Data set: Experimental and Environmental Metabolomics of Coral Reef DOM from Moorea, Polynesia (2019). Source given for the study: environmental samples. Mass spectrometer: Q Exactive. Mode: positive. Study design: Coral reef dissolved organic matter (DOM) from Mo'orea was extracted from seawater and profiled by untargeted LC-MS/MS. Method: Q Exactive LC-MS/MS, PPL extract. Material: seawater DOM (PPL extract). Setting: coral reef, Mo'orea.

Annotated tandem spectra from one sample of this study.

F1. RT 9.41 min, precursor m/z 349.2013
large: [81.070 [C6H9+],95.086 [C7H11+],107.086 [C8H11+],109.101 [C8H13+],119.086 [C9H11+],121.101 [C9H13+],131.049 [C9H7O+],133.101 [C10H13+],145.101 [C11H13+],285.185 [C19H25O2+ (CH2O2 + H2O lost)],303.196 [C19H27O3+ (CH2O2 lost)],313.180 [C20H25O3+ (2 H2O lost)],331.191 [C20H27O4+ (H2O lost)],349.201 [C20H29O5+ (precursor)]]
Composition C20H29O5+; not identified further. (p = 1.00)

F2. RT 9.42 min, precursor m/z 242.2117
large: [81.070 [C6H9+ (C8H19NO2 lost)],95.086 [C7H11+ (C7H17NO2 lost)],109.101 [C8H13+ (C6H15NO2 lost)],175.148 [C13H19+ (CH9NO2 lost)],210.185 [C13H24NO+ (CH4O lost)],242.212 [C14H28NO2+ (precursor)]]
small: [83.086 [C6H11+ (C8H17NO2 lost)],93.070 [C7H9+ (C7H19NO2 lost)],119.086 [C9H11+ (C5H17NO2 lost)],133.101 [C10H13+ (C4H15NO2 lost)],147.117 [C11H15+ (C3H13NO2 lost)],193.159 [C13H21O+ (CH7NO lost)],214.217 [C13H28NO+ (CO lost)],225.185 [C14H25O2+ (NH3 lost)]]
Composition C14H28NO2+; not identified further. (p = 1.00)

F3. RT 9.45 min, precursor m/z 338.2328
large: [95.086 [C7H11+],109.101 [C8H13+],123.117 [C9H15+],201.164 [C15H21+ (C4H11NO4 lost)],257.190 [C18H25O+ (CH7NO3 lost)],275.201 [C18H27O2+ (CH5NO2 lost)],285.185 [C19H25O2+ (2 H2O + NH3 lost)],293.211 [C18H29O3+ (CH3NO lost)],303.196 [C19H27O3+ (H2O + NH3 lost)],321.170,321.206 [C19H29O4+ (NH3 lost)]]
small: [107.086 [C8H11+],211.131,303.159]
C19H32NO4+; most likely C19H28O4 as [M+NH4]+. No structure assigned. (p = 0.96)

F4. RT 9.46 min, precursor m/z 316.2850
large: [81.070 [C6H9+],83.086 [C6H11+],95.086 [C7H11+],97.101 [C7H13+],109.101 [C8H13+],119.086 [C9H11+ (C9H27NO3 lost)],121.101 [C9H13+ (C9H25NO3 lost)],123.117 [C9H15+ (C9H23NO3 lost)],133.101 [C10H13+ (C8H25NO3 lost)],147.117 [C11H15+ (C7H23NO3 lost)],245.227 [C18H29+ (H9NO3 lost)],263.237 [C18H31O+ (2 H2O + NH3 lost)],280.264 [C18H34NO+ (2 H2O lost)],298.277]
Composition C18H38NO3+; not identified further. (p = 1.00)

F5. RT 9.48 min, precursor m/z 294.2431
large: [122.060 [C7H8NO+ (C11H24O lost)],276.232 [C18H30NO+ (H2O lost)],277.217 [C18H29O2+ (NH3 lost)],294.244 [C18H32NO2+ (precursor)]]
small: [81.070 [C6H9+],95.086 [C7H11+ (C11H21NO2 lost)],109.101 [C8H13+ (C10H19NO2 lost)],119.086 [C9H11+ (C9H21NO2 lost)],147.117 [C11H15+ (C7H17NO2 lost)],165.127 [C11H17O+ (C7H15NO lost)],249.222 [C17H29O+ (CH3NO lost)],259.169,276.200,277.181]
Composition C18H32NO2+; not identified further. (p = 1.00)

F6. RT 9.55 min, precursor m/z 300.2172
large: [95.086 [C7H11+],100.112,102.055,118.123,135.081 [C9H11O+ (C7H19NO3 lost)],199.076,227.201 [C14H27O2+ (C2H3NO2 lost)],265.181 [C16H25O3+ (H2O + NH3 lost)]]
small: [81.070 [C6H9+],97.101 [C7H13+],109.101 [C8H13+ (C8H17NO4 lost)],111.081 [C7H11O+ (C9H19NO3 lost)],121.101 [C9H13+ (C7H17NO4 lost)],247.170 [C16H23O2+ (2 H2O + NH3 lost)]]
Composition C16H30NO4+; not identified further. (p = 0.94)

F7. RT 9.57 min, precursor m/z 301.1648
large: [107.086 [C8H11+ (C7H14O6 lost)],113.060 [C6H9O2+ (C9H16O4 lost)],121.101 [C9H13+ (C6H12O6 lost)],135.081 [C9H11O+ (C6H14O5 lost)],149.096 [C10H13O+ (C5H12O5 lost)],163.076 [C10H11O2+ (C5H14O4 lost)],177.091,181.122 [C11H17O2+ (C4H8O4 lost)],191.107 [C12H15O2+ (C3H10O4 lost)],209.117 [C12H17O3+ (C3H8O3 lost)],237.112 [C13H17O4+ (C2H8O2 lost)],241.142,269.138 [C14H21O5+ (CH4O lost)],283.170]
C15H25O6+; most likely C15H24O6 as [M+H]+. No structure assigned. (p = 0.95)

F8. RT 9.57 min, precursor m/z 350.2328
large: [81.070 [C6H9+],95.086 [C7H11+],109.101 [C8H13+],113.096 [C7H13O+],173.133 [C13H17+ (C7H15NO4 lost)],183.175 [C12H23O+ (C8H9NO3 lost)],187.148 [C14H19+ (C6H13NO4 lost)],213.128,269.191 [C19H25O+ (CH7NO3 lost)],287.201 [C19H27O2+ (CH5NO2 lost)],297.185 [C20H25O2+ (2 H2O + NH3 lost)],315.195 [C20H27O3+ (H2O + NH3 lost)],333.207 [C20H29O4+ (NH3 lost)],350.237]
C20H32NO4+; most likely C20H28O4 as [M+NH4]+. No structure assigned. (p = 0.96)

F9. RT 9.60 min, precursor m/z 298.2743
large: [81.070 [C6H9+],83.086 [C6H11+],95.086 [C7H11+],97.101 [C7H13+],101.060 [C5H9O2+ (C13H27N lost)],105.034,109.101 [C8H13+ (C10H23NO2 lost)],123.117 [C9H15+ (C9H21NO2 lost)],135.117 [C10H15+ (C8H21NO2 lost)],163.076,163.112 [C11H15O+ (C7H21NO lost)],245.226 [C18H29+ (2 H2O + NH3 lost)],263.203,263.237 [C18H31O+ (H2O + NH3 lost)]]
Composition C18H36NO2+; not identified further. (p = 1.00)

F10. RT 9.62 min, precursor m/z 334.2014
large: [105.034 [C7H5O+],271.169 [C18H23O2+ (CH5NO2 lost)],299.164 [C19H23O3+ (H2O + NH3 lost)],317.175 [C19H25O4+ (NH3 lost)]]
small: [95.086 [C7H11+],105.070 [C8H9+],119.086 [C9H11+],143.034 [C6H7O4+ (C13H21N lost)],157.101 [C12H13+ (C7H15NO4 lost)],243.174 [C17H23O+ (C2H5NO3 lost)],253.160 [C18H21O+ (CH7NO3 lost)],289.180 [C18H25O3+ (CH3NO lost)],316.199,316.301]
C19H28NO4+; most likely C19H24O4 as [M+NH4]+. No structure assigned. (p = 0.97)

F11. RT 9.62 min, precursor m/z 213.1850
large: [81.070 [C6H9+ (C7H16O2 lost)],83.086 [C6H11+ (C7H14O2 lost)],93.070 [C7H9+ (C6H16O2 lost)],95.086 [C7H11+ (C6H14O2 lost)],107.086 [C8H11+ (C5H14O2 lost)],109.101 [C8H13+ (C5H12O2 lost)],121.101,135.117 [C10H15+ (C3H10O2 lost)],177.164 [C13H21+ (2 H2O lost)],213.185 [C13H25O2+ (precursor)]]
small: [79.055 [C6H7+ (C7H18O2 lost)],97.101 [C7H13+ (C6H12O2 lost)],99.081 [C6H11O+ (C7H14O lost)],137.133 [C10H17+ (C3H8O2 lost)]]
Composition C13H25O2+; not identified further. (p = 1.00)

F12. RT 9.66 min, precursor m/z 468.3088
large: [86.097 [C5H12N+],104.107 [C5H14NO+],184.074 [C5H15NO4P+],468.309 [C22H47NO7P+ (precursor)]]
small: [125.000 [C2H6O4P+],285.243,450.298 [C22H45NO6P+ (H2O lost)]]
Lipid: LPC 14:0 (C22H46NO7P, [M+H]+). The spectrum gives chain length, not branching or attachment site.
